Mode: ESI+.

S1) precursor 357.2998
57.070[28] C4H9+
67.054[32] C5H7+
69.070[49] C5H9+
81.070[59] C6H9+
83.086[55] C6H11+
95.086[70] C7H11+
97.101[46] C7H13+
109.101[44] C8H13+
121.101[82]
135.117[66] C10H15+
149.133[40] C11H17+
247.242[82] C18H31+
265.253[100] C18H33O+ (C3H8O3 lost)
339.289[84] C21H39O3+ (H2O lost)
Lipid MG 18:1 (C21H40O4, [M+H]+), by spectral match. (monoacylglycerol). Retention 6.4 min.

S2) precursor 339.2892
55.055[14] C4H7+
57.034[13] C3H5O+
57.070[15] C4H9+
67.054[17] C5H7+
69.070[35] C5H9+
81.070[26] C6H9+
83.086[30] C6H11+
95.086[28] C7H11+
97.101[22] C7H13+
109.101[16] C8H13+
121.101[15]
135.117[14] C10H15+
265.253[10] C18H33O+ (C3H6O2 lost)
339.289[100] precursor
Ion formula C21H39O3+; adduct and structure open. Likely class: Glycerolipids. Possibly formed in the source. Retention 6.4 min.

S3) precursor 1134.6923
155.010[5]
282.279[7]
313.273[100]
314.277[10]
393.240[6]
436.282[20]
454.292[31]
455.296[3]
No confident match or formula. Retention 6.4 min.

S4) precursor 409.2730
81.072[5]
95.088[6]
107.088[4]
109.103[4]
121.103[3]
135.119[5]
185.133[9] C14H17+
213.127[11] C15H17O+
255.174[4]
321.258[25] C24H33+ (C3H4O3 lost)
322.261[4]
349.252[100] C25H33O+ (C2H4O2 lost)
350.256[18]
409.272[17] precursor
Ion formula C27H37O3+; adduct and structure open. Retention 6.4 min.

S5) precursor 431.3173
85.065[7]
113.060[7]
121.101[10]
147.117[8] C11H15+
157.101[13] C12H13+
159.117[8] C12H15+
214.107[19]
253.195[46] C19H25+
271.206[100] C19H27O+
272.209[14]
355.262[9]
412.285[14]
413.305[38]
431.315[19] precursor
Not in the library, but it fragments like diosgenin (CC1CCC2(OC1)OC1CC3C4CC=C5CC(O)CCC5(C)C4CCC3(C)C1C2C) offset by +15.9949 = +O. (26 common, 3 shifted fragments) That gives C27H42O4 ([M+H]+). The formula is firmer than the structure. Retention 6.4 min.

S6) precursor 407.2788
67.054[43] C5H7+
81.070[88] C6H9+
93.070[26] C7H9+
95.086[100] C7H11+
97.028[27] C5H5O2+
107.086[25] C8H11+
109.101[53] C8H13+
121.101[40]
123.117[31] C9H15+
135.117[42] C10H15+
139.039[36] C7H7O3+
149.133[28] C11H17+
371.258[27] C24H35O3+ (2 H2O lost)
389.269[31] C24H37O4+ (H2O lost)
Best ion formula, uncertain: C24H39O5+. Retention 6.4 min.

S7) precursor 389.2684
67.054[34] C5H7+
81.070[57] C6H9+
93.070[25] C7H9+
95.049[30] C6H7O+
95.086[73] C7H11+
107.086[19] C8H11+
109.101[39] C8H13+
121.101[27]
135.117[25] C10H15+
139.039[100] C7H7O3+
153.055[18] C8H9O3+
329.247[23] C22H33O2+ (C2H4O2 lost)
371.258[46] C24H35O3+ (H2O lost)
389.268[55] precursor
Ion formula C24H37O4+; adduct and structure open. Retention 6.4 min.

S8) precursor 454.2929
57.070[8] C4H9+
62.060[19] C2H8NO+
71.086[8] C5H11+
81.070[4]
83.086[3]
85.101[5] C6H13+
95.086[6] C7H11+
109.101[4]
155.010[5] C3H8O5P+
282.279[19] C18H36NO+
313.274[100] C19H37O3+
314.277[13]
393.240[4] C19H38O6P+ (C2H7NO lost)
436.282[4]
Lipid: LPE 16:0 (C21H44NO7P, [M+H]+). May be an in-source fragment of S3. Retention 6.4 min.

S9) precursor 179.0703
56.965[20]
57.070[15]
95.049[47] C6H7O+ (C4H4O2 lost)
105.070[33] C8H9+ (C2H2O3 lost)
107.049[20] C7H7O+ (C3H4O2 lost)
119.049[37] C8H7O+ (C2H4O2 lost)
120.045[41]
133.065[41] C9H9O+ (CH2O2 lost)
135.044[45] C8H7O2+ (C2H4O lost)
137.060[19] C8H9O2+ (C2H2O lost)
138.055[17]
138.091[19]
161.060[62] C10H9O2+ (H2O lost)
179.070[100] precursor
Ion formula C10H11O3+; adduct and structure open. Possibly formed in the source. Retention 6.5 min.

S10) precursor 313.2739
57.034[9] C3H5O+
57.070[30] C4H9+
67.054[5] C5H7+
69.070[7] C5H9+
71.086[26] C5H11+
81.070[11] C6H9+
83.086[9] C6H11+
85.101[17] C6H13+
95.086[15] C7H11+
97.101[5] C7H13+
109.101[9] C8H13+
123.117[4] C9H15+
296.295[6]
313.274[100] precursor
Ion formula C19H37O3+; adduct and structure open. Likely class: Glycerolipids. Retention 6.5 min.

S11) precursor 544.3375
69.070[6] C5H9+
81.070[5] C6H9+
83.086[6] C6H11+
86.096[34] C5H12N+
95.086[5] C7H11+
97.101[5] C7H13+
121.101[4]
135.117[3]
146.982[100] C2H5NaO4P+
339.289[35] C21H39O3+
340.293[4]
485.264[50] C23H43NaO7P+ (C3H9N lost)
486.267[8]
544.338[35] precursor
[M+Na]+ of LPC 18:1, C26H52NO7P. Retention 6.5 min.

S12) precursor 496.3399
60.081[5] C3H10N+
86.096[14] C5H12N+
104.107[72] C5H14NO+
125.000[5] C2H6O4P+
184.073[100] C5H15NO4P+
478.329[7] C24H49NO6P+ (H2O lost)
496.340[24] precursor
LPC 16:0, C24H50NO7P, [M+H]+; lysophosphatidylcholine by its class-specific fragments. Retention 6.5 min.

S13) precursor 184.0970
81.070[4] C6H9+
86.096[7] C5H12N+ (C4H2O3 lost)
97.065[4] C6H9O+ (C3H5NO2 lost)
121.065[3] C8H9O+ (CH5NO2 lost)
121.101[4]
125.000[4]
125.060[27] C7H9O2+ (C2H5NO lost)
139.075[37] C8H11O2+ (CH3NO lost)
142.050[5] C6H8NO3+ (C3H6 lost)
142.086[4] C7H12NO2+ (C2H2O lost)
157.086[6] C8H13O3+ (HCN lost)
166.086[9] C9H12NO2+ (H2O lost)
167.070[21] C9H11O3+ (NH3 lost)
184.097[100] precursor
Ion C9H14NO3+, likely [M+H]+ of C9H13NO3; structure open. Retention 6.5 min.
Candidates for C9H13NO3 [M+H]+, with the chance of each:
15% 3-Aipta, CC(=O)C1=C(O)C(C(C)C)NC1=O
85% none of these

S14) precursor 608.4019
58.065[21] C3H8N+
86.060[12] C4H8NO+
100.112[19] C6H14N+
114.055[51] C5H8NO2+
157.097[39] C7H13N2O2+
175.108[15] C7H15N2O3+
194.118[100] C11H16NO2+
212.128[12] C11H18NO3+
213.160[15] C11H21N2O2+
271.165[15] C13H23N2O4+
340.223[12] C17H30N3O4+
368.255[12] C19H34N3O4+
453.307[75] C23H41N4O5+
481.302[72] C24H41N4O6+
Ion C31H54N5O7+, likely [M+H]+ of C31H53N5O7; structure open. Likely class: Peptidomimetics. Retention 6.5 min.
Candidates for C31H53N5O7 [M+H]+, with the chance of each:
7% CCC(C)C1NC(=O)C2CCCN2C(=O)C(C(C)CC)OC(=O)CCNC(=O)C(C)N(C)C(=O)C(C(C)CC)N(C)C1=O
6% CCC(C)C1N=C(O)C2CCCN2C(=O)C(CC(C)C)OC(=O)CCN=C(O)C(C)N(C)C(=O)C(C(C)CC)N(C)C1=O
87% none of these

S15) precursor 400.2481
81.070[15] C6H9+
84.044[14] C4H6NO+
95.086[12] C7H11+
105.070[21] C8H9+
107.086[18] C8H11+
145.101[29] C11H13+
159.117[13] C12H15+
178.086[16] C10H12NO2+
188.055[11]
196.097[38] C10H14NO3+
201.164[100] C15H21+
202.167[10]
382.238[20] C24H32NO3+ (H2O lost)
400.248[38] precursor
Formula C24H33NO4, ion [M+H]+. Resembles Altersetin (CC=CC=CC1C=CC2CC(C)CCC2C1(C)C(O)=C1C(=O)C(C(C)O)N=C1O) but not peak for peak; possibly an isomer. The isomer CC=CC=CC1C=CC2CC(C)CCC2C1(C)C(=O)c1c(O)[nH]c(C(C)O)c1O fits about as well. Belongs to Organoheterocyclic compounds / Pyrrolines. Retention 6.5 min.

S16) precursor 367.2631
81.070[7] C6H9+
95.086[10] C7H11+
107.086[8] C8H11+
109.101[7] C8H13+
119.086[6] C9H11+
121.101[6]
135.117[7] C10H15+
163.148[5] C12H19+
185.132[6] C14H17+
213.127[16] C15H17O+
231.138[6] C15H19O2+
349.252[34] C25H33O+ (H2O lost)
350.256[6]
367.263[100] precursor
Ion formula C25H35O2+; adduct and structure open. Likely class: Prenol lipids. Retention 6.6 min.

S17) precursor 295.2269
57.070[32] C4H9+
67.054[34] C5H7+
81.070[51] C6H9+
85.065[33] C5H9O+
93.070[41] C7H9+
95.086[42] C7H11+
107.086[33] C8H11+
111.080[40] C7H11O+
121.101[35]
129.055[51] C6H9O3+
135.117[35] C10H15+
137.096[45] C9H13O+
147.117[41] C11H15+
277.216[100] C18H29O2+ (H2O lost)
Ion formula C18H31O3+; adduct and structure open. Retention 6.6 min.

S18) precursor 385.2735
81.070[83] C6H9+
93.070[58] C7H9+
95.086[93] C7H11+
107.086[88] C8H11+
109.101[60] C8H13+
119.086[48] C9H11+
121.101[59]
133.101[37] C10H13+
135.117[53] C10H15+
147.117[40] C11H15+
149.132[49] C11H17+
159.117[37] C12H15+
367.263[56] C25H35O2+ (H2O lost)
385.274[100] precursor
Ion formula C25H37O3+; adduct and structure open. Retention 6.6 min.

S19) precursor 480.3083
62.060[19] C2H8NO+
69.069[6] C5H9+
81.070[6] C6H9+
83.086[6] C6H11+
95.086[6] C7H11+
97.101[5] C7H13+
135.117[4]
155.010[5] C3H8O5P+
308.295[95] C20H38NO+
309.298[12]
339.289[100] C21H39O3+
340.293[13]
403.282[5]
480.303[12] precursor
[M+H]+ of LPE 18:1, C23H46NO7P (rule-based lipid annotation). The chain is known only by its carbons and double bonds. Retention 6.6 min.

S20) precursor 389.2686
67.054[41] C5H7+
81.070[67] C6H9+
93.070[28] C7H9+
95.049[30] C6H7O+
95.086[83] C7H11+
107.086[27] C8H11+
109.101[44] C8H13+
121.101[31]
135.117[30] C10H15+
139.039[100] C7H7O3+
153.055[25] C8H9O3+
329.247[24] C22H33O2+ (C2H4O2 lost)
371.258[44] C24H35O3+ (H2O lost)
389.268[72] precursor
Ion formula C24H37O4+; adduct and structure open. Retention 6.6 min.

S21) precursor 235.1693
57.070[11] C4H9+
95.085[1]
123.044[1] C7H7O2+
159.117[1]
161.096[1] C11H13O+ (C4H10O lost)
175.075[1]
175.112[1]
179.107[18] C11H15O2+ (C4H8 lost)
180.110[1]
185.060[1]
189.091[1]
191.070[1]
217.086[4]
235.169[100] precursor
Ion C15H23O2+, likely [M+H]+ of C15H22O2; structure open. Retention 6.6 min.
Candidates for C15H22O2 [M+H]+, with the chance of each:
38% 3,5-Ditert-butyl-4-hydroxybenzaldehyde, CC(C)(C)c1cc(C=O)cc(C(C)(C)C)c1O
19% 3,5-Di-tert-butylsalicylaldehyde, CC(C)(C)c1cc(C=O)c(O)c(C(C)(C)C)c1
4% 3,5-Di-tert-butylbenzoic acid, CC(C)(C)c1cc(C(=O)O)cc(C(C)(C)C)c1
39% none of these

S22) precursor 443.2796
55.055[23] C4H7+
81.070[27] C6H9+
83.049[86] C5H7O+
95.086[26] C7H11+
107.086[26] C8H11+
109.065[21] C7H9O+
121.101[24]
133.101[27] C10H13+
135.117[25] C10H15+
165.127[42] C11H17O+
231.138[19] C15H19O2+
365.247[22] C25H33O2+ (C2H6O3 lost)
383.258[28] C25H35O3+ (C2H4O2 lost)
443.278[100] precursor
Ion formula C27H39O5+; adduct and structure open. Retention 6.6 min.

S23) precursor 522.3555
60.081[4] C3H10N+
86.096[14] C5H12N+
104.107[62] C5H14NO+
125.000[5] C2H6O4P+
184.073[100] C5H15NO4P+
308.295[4] C20H38NO+
504.345[6] C26H51NO6P+ (H2O lost)
522.356[22] precursor
[M+H]+ of LPC 18:1, C26H52NO7P (rule-based lipid annotation). Retention 6.7 min.

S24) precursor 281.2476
55.055[34] C4H7+
57.070[30] C4H9+
67.054[38] C5H7+
69.070[100] C5H9+
81.070[72] C6H9+
83.086[91] C6H11+
95.086[77] C7H11+
97.101[95] C7H13+
109.101[44] C8H13+
111.117[41] C8H15+
121.101[33]
245.226[44] C18H29+ (2 H2O lost)
263.237[39] C18H31O+ (H2O lost)
281.248[35] precursor
Ion formula C18H33O2+; adduct and structure open. Likely class: Fatty Acyls. Retention 6.7 min.

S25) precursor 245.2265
81.070[13] C6H9+
93.070[8] C7H9+
95.086[13] C7H11+
107.086[11] C8H11+
119.086[10] C9H11+
121.101[17]
133.101[17] C10H13+
135.117[11] C10H15+
147.117[15] C11H15+ (C7H14 lost)
149.132[10] C11H17+ (C7H12 lost)
161.133[20] C12H17+ (C6H12 lost)
163.148[12] C12H19+ (C6H10 lost)
175.148[13] C13H19+ (C5H10 lost)
245.226[100] precursor
Ion formula C18H29+; adduct and structure open. Retention 6.7 min.

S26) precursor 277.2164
67.054[22] C5H7+
71.086[43] C5H11+
79.054[31] C6H7+
81.070[43] C6H9+
93.070[66] C7H9+
95.086[33] C7H11+
99.080[33] C6H11O+
107.086[49] C8H11+
121.101[52]
135.117[69] C10H15+
149.133[22] C11H17+
179.143[72] C12H19O+ (C6H10O lost)
235.169[23] C15H23O2+ (C3H6 lost)
277.216[100] precursor
Ion formula C18H29O2+; adduct and structure open. Retention 6.7 min.

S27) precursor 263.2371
67.054[28] C5H7+
81.070[51] C6H9+
93.070[12] C7H9+
95.086[57] C7H11+
109.101[39] C8H13+
121.101[17]
123.117[20] C9H15+
124.039[14]
133.101[15] C10H13+
135.117[13] C10H15+
147.117[16] C11H15+
149.133[15] C11H17+
245.227[39] C18H29+ (H2O lost)
263.237[100] precursor
Ion formula C18H31O+; adduct and structure open. Likely class: Fatty Acyls. Co-elutes with S24, which gives this ion as a fragment: possibly formed in the source. Retention 6.7 min.

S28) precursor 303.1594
67.054[4] C5H7+
81.070[4] C6H9+
93.070[4] C7H9+
95.049[8] C6H7O+
109.101[4] C8H13+
113.060[72] C6H9O2+
135.117[3] C10H15+
155.034[3] C7H7O4+
163.112[9] C11H15O+
181.050[17] C9H9O4+
191.070[6] C11H11O3+
248.104[24] C14H16O4+•
263.165[4]
303.159[100] precursor
Ion formula C18H23O4+; adduct and structure open. Retention 6.7 min.

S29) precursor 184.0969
72.081[2] C4H10N+
81.070[4] C6H9+
97.065[4] C6H9O+ (C3H5NO2 lost)
121.065[3] C8H9O+ (CH5NO2 lost)
121.101[4]
124.076[2] C7H10NO+ (C2H4O2 lost)
125.060[26] C7H9O2+ (C2H5NO lost)
139.075[36] C8H11O2+ (CH3NO lost)
142.050[5] C6H8NO3+ (C3H6 lost)
142.086[4] C7H12NO2+ (C2H2O lost)
157.086[5] C8H13O3+ (HCN lost)
166.086[9] C9H12NO2+ (H2O lost)
167.070[22] C9H11O3+ (NH3 lost)
184.097[100] precursor
Ion C9H14NO3+, likely [M+H]+ of C9H13NO3; structure open. Retention 6.7 min.
Candidates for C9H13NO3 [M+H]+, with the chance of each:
15% 3-Aipta, CC(=O)C1=C(O)C(C(C)C)NC1=O
85% none of these

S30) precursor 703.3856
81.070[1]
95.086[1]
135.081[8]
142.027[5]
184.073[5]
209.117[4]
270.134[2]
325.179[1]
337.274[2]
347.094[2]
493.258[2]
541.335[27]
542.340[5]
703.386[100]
Not annotated. Retention 6.7 min.

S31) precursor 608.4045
58.065[20] C3H8N+
100.112[19] C6H14N+
114.055[47] C5H8NO2+
157.097[40] C7H13N2O2+
174.128[19] C12H16N+
175.108[16] C7H15N2O3+
194.118[100] C11H16NO2+
213.160[13] C11H21N2O2+
271.165[18] C13H23N2O4+
272.105[84]
368.255[16] C19H34N3O4+
453.307[80] C23H41N4O5+
481.302[64] C24H41N4O6+
608.403[40] precursor
Ion C31H54N5O7+, likely [M+H]+ of C31H53N5O7; structure open. Likely class: Peptidomimetics. Retention 6.7 min.
Candidates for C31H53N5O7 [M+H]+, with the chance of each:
7% CCC(C)C1NC(=O)C2CCCN2C(=O)C(C(C)CC)OC(=O)CCNC(=O)C(C)N(C)C(=O)C(C(C)CC)N(C)C1=O
6% CCC(C)C1N=C(O)C2CCCN2C(=O)C(CC(C)C)OC(=O)CCN=C(O)C(C)N(C)C(=O)C(C(C)CC)N(C)C1=O
87% none of these

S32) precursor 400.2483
79.054[10] C6H7+
81.070[13] C6H9+
84.044[14] C4H6NO+
95.086[10] C7H11+
105.070[22] C8H9+
107.086[18] C8H11+
145.101[30] C11H13+
159.117[14] C12H15+
178.086[15] C10H12NO2+
188.055[11]
196.097[37] C10H14NO3+
201.164[100] C15H21+
382.237[21] C24H32NO3+ (H2O lost)
400.248[39] precursor
[M+H]+ of Altersetin (C24H33NO4); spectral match. CC=CC=CC1C=CC2CC(C)CCC2C1(C)C(O)=C1C(=O)C(C(C)O)N=C1O Ambiguous: CC=CC=CC1C=CC2CC(C)CCC2C1(C)C(=O)c1c(O)[nH]c(C(C)O)c1O fits too. Belongs to Organoheterocyclic compounds / Pyrrolines. Retention 6.7 min.

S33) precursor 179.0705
67.054[39] C5H7+
79.054[35] C6H7+
81.070[60] C6H9+ (C4H2O3 lost)
91.054[36] C7H7+ (C3H4O3 lost)
95.049[49] C6H7O+ (C4H4O2 lost)
95.086[54] C7H11+ (C3O3 lost)
105.070[48] C8H9+ (C2H2O3 lost)
119.049[46] C8H7O+ (C2H4O2 lost)
120.045[39]
133.065[40] C9H9O+ (CH2O2 lost)
135.044[44] C8H7O2+ (C2H4O lost)
161.060[60] C10H9O2+ (H2O lost)
161.132[39]
179.070[100] precursor
Ion formula C10H11O3+; adduct and structure open. Retention 6.8 min.

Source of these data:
Organism or sample type: Alternaria
Instrument: Q Exactive
Extract: ethyl acetate
Material: fungal culture extract
Time: 3 weeks
Method: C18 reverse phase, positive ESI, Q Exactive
Dataset: Chemical and Genetic Fungal Diversity
Repository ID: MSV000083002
